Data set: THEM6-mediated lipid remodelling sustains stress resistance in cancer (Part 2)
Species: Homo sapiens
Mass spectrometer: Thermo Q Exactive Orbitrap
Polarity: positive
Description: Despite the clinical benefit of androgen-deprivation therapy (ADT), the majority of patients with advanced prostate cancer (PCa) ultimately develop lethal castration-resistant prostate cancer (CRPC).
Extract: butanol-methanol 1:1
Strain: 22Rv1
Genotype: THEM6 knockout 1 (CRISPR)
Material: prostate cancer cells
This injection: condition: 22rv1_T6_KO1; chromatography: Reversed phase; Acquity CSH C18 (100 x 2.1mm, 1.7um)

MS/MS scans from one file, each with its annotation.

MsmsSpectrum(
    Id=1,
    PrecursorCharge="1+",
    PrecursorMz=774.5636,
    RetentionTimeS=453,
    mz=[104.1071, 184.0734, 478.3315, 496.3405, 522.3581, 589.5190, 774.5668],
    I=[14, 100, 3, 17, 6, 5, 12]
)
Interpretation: Unassigned.

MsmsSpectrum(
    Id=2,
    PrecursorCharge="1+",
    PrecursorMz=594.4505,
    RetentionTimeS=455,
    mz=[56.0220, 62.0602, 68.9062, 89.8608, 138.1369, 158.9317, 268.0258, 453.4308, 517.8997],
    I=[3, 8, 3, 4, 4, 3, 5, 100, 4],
    label=["", "C2H8NO+", "", "", "", "", "", "C29H57O3+", ""]
)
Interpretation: The ion is C31H65NO7P+. Class: Glycerophospholipids. Confidence 0.92.

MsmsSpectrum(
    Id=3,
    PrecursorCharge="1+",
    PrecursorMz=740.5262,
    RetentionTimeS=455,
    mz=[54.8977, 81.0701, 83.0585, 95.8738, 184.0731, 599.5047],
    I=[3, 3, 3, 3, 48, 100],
    label=["", "", "", "", "C5H15NO4P+", "C39H67O4+"]
)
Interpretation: The ion is C41H75NO8P+. Class: Glycerophospholipids. Confidence 1.00.

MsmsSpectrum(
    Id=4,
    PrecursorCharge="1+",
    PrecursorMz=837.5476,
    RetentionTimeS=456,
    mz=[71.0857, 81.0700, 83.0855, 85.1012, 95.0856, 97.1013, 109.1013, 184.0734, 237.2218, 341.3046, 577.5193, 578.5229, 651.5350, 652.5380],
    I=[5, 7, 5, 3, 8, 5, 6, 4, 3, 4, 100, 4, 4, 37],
    label=["C5H11+", "C6H9+", "C6H11+", "", "C7H11+", "C7H13+", "C8H13+", "", "", "", "C37H69O4+", "", "C36H76O7P+", ""]
)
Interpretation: C43H82O13P+; most likely C43H81O13P as [M+H]+. No structure assigned. Class: Glycerophospholipids. Confidence 0.95.

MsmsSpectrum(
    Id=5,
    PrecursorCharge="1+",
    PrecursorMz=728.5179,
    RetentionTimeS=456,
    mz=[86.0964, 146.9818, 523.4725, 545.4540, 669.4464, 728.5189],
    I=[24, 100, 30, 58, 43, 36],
    label=["C5H12N+", "C2H5NaO4P+", "C33H63O4+", "C33H62NaO4+", "C35H67NaO8P+", "C38H76NNaO8P+ (precursor)"]
)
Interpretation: The ion is C38H76NNaO8P+. Class: Glycerophospholipids. Confidence 0.96.

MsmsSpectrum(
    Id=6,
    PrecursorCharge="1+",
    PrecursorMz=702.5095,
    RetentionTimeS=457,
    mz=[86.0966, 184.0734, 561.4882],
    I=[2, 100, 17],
    label=["", "C5H15NO4P+", "C36H65O4+"]
)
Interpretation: The ion is C38H73NO8P+. Class: Glycerophospholipids. Confidence 0.95.

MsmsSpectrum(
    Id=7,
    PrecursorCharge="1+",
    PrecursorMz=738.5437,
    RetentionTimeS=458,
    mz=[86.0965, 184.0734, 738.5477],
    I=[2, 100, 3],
    label=["", "C5H15NO4P+", "C42H77NO7P+ (precursor)"]
)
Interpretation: C42H77NO7P+; most likely C42H76NO7P as [M+H]+. No structure assigned. Class: Glycerophospholipids. Confidence 0.97.

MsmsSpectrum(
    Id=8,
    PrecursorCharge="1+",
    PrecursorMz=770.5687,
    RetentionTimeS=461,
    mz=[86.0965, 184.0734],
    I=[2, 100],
    label=["", "C5H15NO4P+"]
)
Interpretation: C43H81NO8P+; most likely C43H80NO8P as [M+H]+. No structure assigned. Class: Glycerophospholipids. Confidence 0.95.

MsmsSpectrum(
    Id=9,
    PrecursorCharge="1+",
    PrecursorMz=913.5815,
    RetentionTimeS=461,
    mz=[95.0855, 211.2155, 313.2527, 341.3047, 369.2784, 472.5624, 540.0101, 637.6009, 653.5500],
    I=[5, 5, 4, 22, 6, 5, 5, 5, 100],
    label=["C7H11+", "", "C22H33O+", "C21H41O3+", "C25H37O2+", "", "", "", ""]
)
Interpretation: [M+H]+ of PI 40:5, C49H85O13P. Confidence 0.94.

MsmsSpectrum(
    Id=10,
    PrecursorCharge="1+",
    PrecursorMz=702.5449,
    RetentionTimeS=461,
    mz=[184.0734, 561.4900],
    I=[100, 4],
    label=["C5H15NO4P+", "C36H65O4+"]
)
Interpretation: Ion formula probably C39H77NO7P+.

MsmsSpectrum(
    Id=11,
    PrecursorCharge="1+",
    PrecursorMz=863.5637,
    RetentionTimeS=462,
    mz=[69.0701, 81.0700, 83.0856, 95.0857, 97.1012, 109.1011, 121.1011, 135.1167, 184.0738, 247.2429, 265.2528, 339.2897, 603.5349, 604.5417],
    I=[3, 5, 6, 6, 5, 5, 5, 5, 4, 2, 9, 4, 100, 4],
    label=["", "C6H9+", "C6H11+", "C7H11+", "C7H13+", "C8H13+", "C9H13+", "C10H15+", "", "", "C18H33O+", "C21H39O3+", "C39H71O4+", ""]
)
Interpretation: C45H84O13P+; most likely C45H83O13P as [M+H]+. No structure assigned. Class: Glycerophospholipids. Confidence 0.97.

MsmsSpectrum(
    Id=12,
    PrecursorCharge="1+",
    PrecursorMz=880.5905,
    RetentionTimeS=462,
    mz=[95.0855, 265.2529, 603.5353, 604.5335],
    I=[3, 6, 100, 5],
    label=["", "C18H33O+", "C39H71O4+", ""]
)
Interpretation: phosphatidylinositol; PI 36:2; C45H83O13P; [M+NH4]+.

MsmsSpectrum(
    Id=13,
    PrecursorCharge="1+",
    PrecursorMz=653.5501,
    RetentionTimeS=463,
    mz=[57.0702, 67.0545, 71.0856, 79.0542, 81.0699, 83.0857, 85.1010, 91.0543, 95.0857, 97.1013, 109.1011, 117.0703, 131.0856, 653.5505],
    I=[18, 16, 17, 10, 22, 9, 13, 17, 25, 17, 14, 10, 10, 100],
    label=["C4H9+", "C5H7+", "C5H11+", "C6H7+", "C6H9+", "C6H11+", "C6H13+", "C7H7+", "C7H11+", "C7H13+", "C8H13+", "C9H9+", "C10H11+", "C43H73O4+ (precursor)"]
)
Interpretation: The ion is C43H73O4+. Class: Glycerolipids. Confidence 0.91. May be an in-source fragment of 9.

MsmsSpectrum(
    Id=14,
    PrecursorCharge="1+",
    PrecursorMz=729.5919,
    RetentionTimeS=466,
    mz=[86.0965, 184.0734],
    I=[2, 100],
    label=["", "C5H15NO4P+"]
)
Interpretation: [M+H]+ of SM 36:2;O2, C41H81N2O6P. Confidence 1.00.

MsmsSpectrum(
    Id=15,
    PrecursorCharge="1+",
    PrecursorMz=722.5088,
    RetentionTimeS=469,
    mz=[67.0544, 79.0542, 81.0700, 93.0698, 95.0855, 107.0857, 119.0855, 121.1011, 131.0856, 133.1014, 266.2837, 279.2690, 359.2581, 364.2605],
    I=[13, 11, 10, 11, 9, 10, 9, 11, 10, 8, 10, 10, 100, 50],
    label=["C5H7+", "C6H7+", "C6H9+", "C7H9+", "C7H11+", "C8H11+", "C9H11+", "C9H13+", "C10H11+", "C10H13+", "C18H36N+", "C19H35O+", "C23H35O3+", "C18H39NO4P+"]
)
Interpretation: The ion is C41H73NO7P+. Class: Glycerophospholipids. Confidence 1.00.

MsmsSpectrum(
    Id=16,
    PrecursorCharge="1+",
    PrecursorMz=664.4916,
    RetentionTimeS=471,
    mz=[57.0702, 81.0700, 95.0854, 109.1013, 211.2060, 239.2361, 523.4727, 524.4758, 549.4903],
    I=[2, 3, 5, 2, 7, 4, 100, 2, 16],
    label=["", "", "C7H11+", "", "C14H27O+", "", "C33H63O4+", "", ""]
)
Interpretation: Fragments are those of a phosphatidylethanolamine. Mass fits PE 30:0, C35H70NO8P, as [M+H]+.

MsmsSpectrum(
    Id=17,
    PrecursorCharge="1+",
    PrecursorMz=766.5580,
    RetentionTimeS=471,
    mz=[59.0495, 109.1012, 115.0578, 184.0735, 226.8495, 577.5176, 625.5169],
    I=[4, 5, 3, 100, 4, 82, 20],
    label=["", "C8H13+", "", "C5H15NO4P+", "", "C37H69O4+", "C34H74O7P+"]
)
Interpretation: The ion is C40H81NO10P+. Class: Glycerophospholipids. Confidence 0.94.

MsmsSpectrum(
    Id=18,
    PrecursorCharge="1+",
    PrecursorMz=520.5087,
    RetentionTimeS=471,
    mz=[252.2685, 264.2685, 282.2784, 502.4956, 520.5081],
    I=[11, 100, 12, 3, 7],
    label=["C17H34N+", "C18H34N+", "C18H36NO+", "", "C34H66NO2+ (precursor)"]
)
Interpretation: The ion is C34H66NO2+. Class: Sphingolipids. Confidence 1.00.

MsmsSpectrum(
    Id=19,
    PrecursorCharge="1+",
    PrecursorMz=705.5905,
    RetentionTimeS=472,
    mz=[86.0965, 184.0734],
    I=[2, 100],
    label=["", "C5H15NO4P+"]
)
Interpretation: The ion is C39H82N2O6P+. Class: Sphingolipids. Confidence 0.97.

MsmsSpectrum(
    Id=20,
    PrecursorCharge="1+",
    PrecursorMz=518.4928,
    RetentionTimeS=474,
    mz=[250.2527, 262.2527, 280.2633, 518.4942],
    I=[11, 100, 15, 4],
    label=["C17H32N+", "C18H32N+", "C18H34NO+", "C34H64NO2+ (precursor)"]
)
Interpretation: The ion is C34H64NO2+. Class: Sphingolipids. Confidence 1.00.

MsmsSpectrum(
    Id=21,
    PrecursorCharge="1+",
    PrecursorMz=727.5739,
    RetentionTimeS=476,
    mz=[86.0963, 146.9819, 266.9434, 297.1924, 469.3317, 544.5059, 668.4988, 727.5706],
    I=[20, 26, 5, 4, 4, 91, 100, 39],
    label=["C5H12N+", "C2H5NaO4P+", "", "", "", "C34H67NNaO2+", "C36H72NNaO6P+", "C39H81N2NaO6P+ (precursor)"]
)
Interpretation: C39H81N2NaO6P+; most likely C39H81N2O6P as [M+Na]+. No structure assigned. Class: Sphingolipids. Confidence 0.93.

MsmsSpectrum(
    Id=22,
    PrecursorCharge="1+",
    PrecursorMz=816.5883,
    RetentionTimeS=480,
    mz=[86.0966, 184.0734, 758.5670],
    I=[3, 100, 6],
    label=["", "C5H15NO4P+", ""]
)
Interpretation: ether phosphatidylcholine; PC O-40:8; C48H82NO7P; [M+H]+.

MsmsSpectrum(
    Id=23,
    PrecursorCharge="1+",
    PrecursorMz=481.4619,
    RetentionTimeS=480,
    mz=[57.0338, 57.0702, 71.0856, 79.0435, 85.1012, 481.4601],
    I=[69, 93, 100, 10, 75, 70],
    label=["C3H5O+", "C4H9+", "C5H11+", "", "C6H13+", "C31H61O3+ (precursor)"]
)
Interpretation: Level 4: C31H61O3+.

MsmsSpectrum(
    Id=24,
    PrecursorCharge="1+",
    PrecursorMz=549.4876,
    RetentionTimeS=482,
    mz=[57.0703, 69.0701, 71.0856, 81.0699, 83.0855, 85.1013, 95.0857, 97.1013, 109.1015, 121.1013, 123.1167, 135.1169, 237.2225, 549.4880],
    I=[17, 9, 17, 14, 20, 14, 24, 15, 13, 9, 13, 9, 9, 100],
    label=["C4H9+", "C5H9+", "C5H11+", "C6H9+", "C6H11+", "C6H13+", "C7H11+", "C7H13+", "C8H13+", "C9H13+", "C9H15+", "C10H15+", "C16H29O+", "C35H65O4+ (precursor)"]
)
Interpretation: The ion is C35H65O4+. Class: Glycerolipids. Confidence 1.00.

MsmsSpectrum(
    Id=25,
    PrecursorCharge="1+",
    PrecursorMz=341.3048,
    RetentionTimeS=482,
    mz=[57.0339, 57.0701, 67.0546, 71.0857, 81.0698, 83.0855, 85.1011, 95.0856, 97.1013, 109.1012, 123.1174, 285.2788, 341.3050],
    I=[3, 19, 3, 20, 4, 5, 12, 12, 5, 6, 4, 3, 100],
    label=["C3H5O+", "C4H9+", "C5H7+", "C5H11+", "C6H9+", "C6H11+", "C6H13+", "C7H11+", "C7H13+", "C8H13+", "C9H15+", "C18H37O2+", "C21H41O3+ (precursor)"]
)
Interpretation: The ion is C21H41O3+. Class: Glycerolipids. Confidence 1.00.

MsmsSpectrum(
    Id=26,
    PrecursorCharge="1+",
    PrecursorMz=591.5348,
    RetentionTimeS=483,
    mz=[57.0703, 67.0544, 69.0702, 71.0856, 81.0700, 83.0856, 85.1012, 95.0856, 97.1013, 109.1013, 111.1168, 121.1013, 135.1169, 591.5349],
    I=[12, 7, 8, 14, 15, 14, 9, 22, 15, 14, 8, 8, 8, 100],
    label=["C4H9+", "C5H7+", "C5H9+", "C5H11+", "C6H9+", "C6H11+", "C6H13+", "C7H11+", "C7H13+", "C8H13+", "C8H15+", "C9H13+", "C10H15+", "C38H71O4+ (precursor)"]
)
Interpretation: The ion is C38H71O4+. Class: Glycerolipids. Confidence 0.99.

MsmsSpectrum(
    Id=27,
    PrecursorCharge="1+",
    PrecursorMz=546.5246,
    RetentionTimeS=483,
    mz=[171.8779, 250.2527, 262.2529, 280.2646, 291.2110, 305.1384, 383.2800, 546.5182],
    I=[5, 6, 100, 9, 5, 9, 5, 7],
    label=["", "C17H32N+", "C18H32N+", "C18H34NO+", "", "", "", "C36H68NO2+ (precursor)"]
)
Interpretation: The ion is C36H68NO2+. Class: Fatty Acyls. Confidence 0.99.

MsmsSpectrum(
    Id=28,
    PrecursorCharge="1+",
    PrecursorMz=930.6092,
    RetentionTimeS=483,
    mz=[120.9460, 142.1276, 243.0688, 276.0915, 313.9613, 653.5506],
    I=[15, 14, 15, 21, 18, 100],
    label=["", "", "C17H9NO+•", "", "", ""]
)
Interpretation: Level 3: PI 40:5 | C49H85O13P | [M+NH4]+. Sum composition; the individual chains are not resolved.

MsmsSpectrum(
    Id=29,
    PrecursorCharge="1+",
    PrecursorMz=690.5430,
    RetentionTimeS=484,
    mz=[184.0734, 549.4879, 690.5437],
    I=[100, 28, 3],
    label=["C5H15NO4P+", "C35H65O4+", "C38H77NO7P+ (precursor)"]
)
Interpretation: ether phosphatidylcholine; PC O-30:1; C38H76NO7P; [M+H]+.

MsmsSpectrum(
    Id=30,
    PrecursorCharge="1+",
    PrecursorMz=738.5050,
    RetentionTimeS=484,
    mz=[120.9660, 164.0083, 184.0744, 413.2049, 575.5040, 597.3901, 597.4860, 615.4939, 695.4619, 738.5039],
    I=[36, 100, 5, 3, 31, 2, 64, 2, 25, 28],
    label=["", "C2H8NNaO4P+", "", "", "C37H67O4+", "", "", "", "C37H69NaO8P+", "C39H74NNaO8P+ (precursor)"]
)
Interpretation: The ion is C39H74NNaO8P+. Class: Glycerophospholipids. Confidence 0.95.

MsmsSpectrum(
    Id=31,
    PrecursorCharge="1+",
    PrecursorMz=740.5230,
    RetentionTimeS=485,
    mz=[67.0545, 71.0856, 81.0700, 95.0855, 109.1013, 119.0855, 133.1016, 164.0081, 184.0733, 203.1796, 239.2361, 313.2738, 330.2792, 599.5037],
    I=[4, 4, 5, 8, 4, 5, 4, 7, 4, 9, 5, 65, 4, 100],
    label=["C5H7+", "", "C6H9+", "C7H11+", "", "C9H11+", "", "", "", "C15H23+", "C16H31O+", "C19H37O3+", "", "C39H67O4+"]
)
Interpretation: PE 36:4, C41H74NO8P, [M+H]+; phosphatidylethanolamine by its class-specific fragments.

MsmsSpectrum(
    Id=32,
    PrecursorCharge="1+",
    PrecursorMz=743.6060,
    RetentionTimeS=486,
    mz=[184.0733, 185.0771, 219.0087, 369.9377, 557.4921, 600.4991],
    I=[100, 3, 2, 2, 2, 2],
    label=["C5H15NO4P+", "", "", "", "", ""]
)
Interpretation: Level 3: SM 37:2;O2 | C42H83N2O6P | [M+H]+.

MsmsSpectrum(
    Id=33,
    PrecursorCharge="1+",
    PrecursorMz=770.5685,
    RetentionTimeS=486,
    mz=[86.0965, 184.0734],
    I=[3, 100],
    label=["", "C5H15NO4P+"]
)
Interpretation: C43H81NO8P+; most likely C43H80NO8P as [M+H]+. No structure assigned. Class: Glycerophospholipids. Confidence 0.95.
